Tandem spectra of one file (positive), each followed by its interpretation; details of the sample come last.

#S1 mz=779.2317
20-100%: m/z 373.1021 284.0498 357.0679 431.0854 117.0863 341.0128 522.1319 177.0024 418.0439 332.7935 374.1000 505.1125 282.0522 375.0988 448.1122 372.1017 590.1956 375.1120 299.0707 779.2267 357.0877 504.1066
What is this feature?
No annotation. Retention 13.8 min.

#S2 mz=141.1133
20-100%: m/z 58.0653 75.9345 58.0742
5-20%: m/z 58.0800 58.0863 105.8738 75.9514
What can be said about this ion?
C6H13N4+; most likely C6H12N4 as [M+H]+. No structure assigned. Retention 14.2 min.
Structure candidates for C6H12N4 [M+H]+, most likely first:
- Methenamine, C1N2CN3CN1CN(C2)C3 0.29
- none of these 0.71
Fragment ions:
- m/z 58.0653 C3H8N+ (C3H5N3 lost)

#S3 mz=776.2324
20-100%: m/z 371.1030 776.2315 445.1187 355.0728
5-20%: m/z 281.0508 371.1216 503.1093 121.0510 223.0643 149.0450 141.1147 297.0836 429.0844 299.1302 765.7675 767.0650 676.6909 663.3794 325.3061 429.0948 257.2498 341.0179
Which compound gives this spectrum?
No confident match or formula. Retention 14.0 min.

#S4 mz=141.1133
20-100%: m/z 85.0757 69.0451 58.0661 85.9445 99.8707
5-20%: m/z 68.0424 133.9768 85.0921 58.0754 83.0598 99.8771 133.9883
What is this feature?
C6H13N4+; most likely C6H12N4 as [M+H]+. No structure assigned. Retention 13.8 min.
Structure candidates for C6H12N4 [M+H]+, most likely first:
- Methenamine, C1N2CN3CN1CN(C2)C3 0.44
- 1,3,4,6-tetramethyl-1,2,4,5-tetrazine, CC1=NN(C)C(C)=NN1C 0.05
- none of these 0.51
Fragment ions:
- m/z 58.0661 C3H8N+ (C3H5N3 lost)
- m/z 69.0451 C3H5N2+ (C3H8N2 lost)
- m/z 83.0598 C4H7N2+ (C2H6N2 lost)
- m/z 85.0757 C4H9N2+ (C2H4N2 lost)

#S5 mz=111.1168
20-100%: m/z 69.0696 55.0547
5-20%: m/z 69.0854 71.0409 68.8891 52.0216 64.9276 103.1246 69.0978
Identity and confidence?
Composition C8H15+; not identified further. Retention 14.2 min.
Fragment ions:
- m/z 55.0547 C4H7+ (C4H8 lost)
- m/z 69.0696 C5H9+ (C3H6 lost)

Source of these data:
Organism or sample type: Bacillus subtilis
Instrument: 6545 Q-TOF LC/MS
Preparation in this study: Culture extracts analysed by LC-MS/MS on an Agilent 6545 Q-TOF.
Study design: Bacillus subtilis 3610 was grown with or without the tetrazolium salt TTC, which induces antimicrobial activity against Ralstonia solanacearum. Extracts were profiled by LC-MS and molecular networking to find induced metabolites.
This injection: strain: NCIB 3610
Project: Bacillus subtilis 3610 TTC induction preliminary results v1
Repository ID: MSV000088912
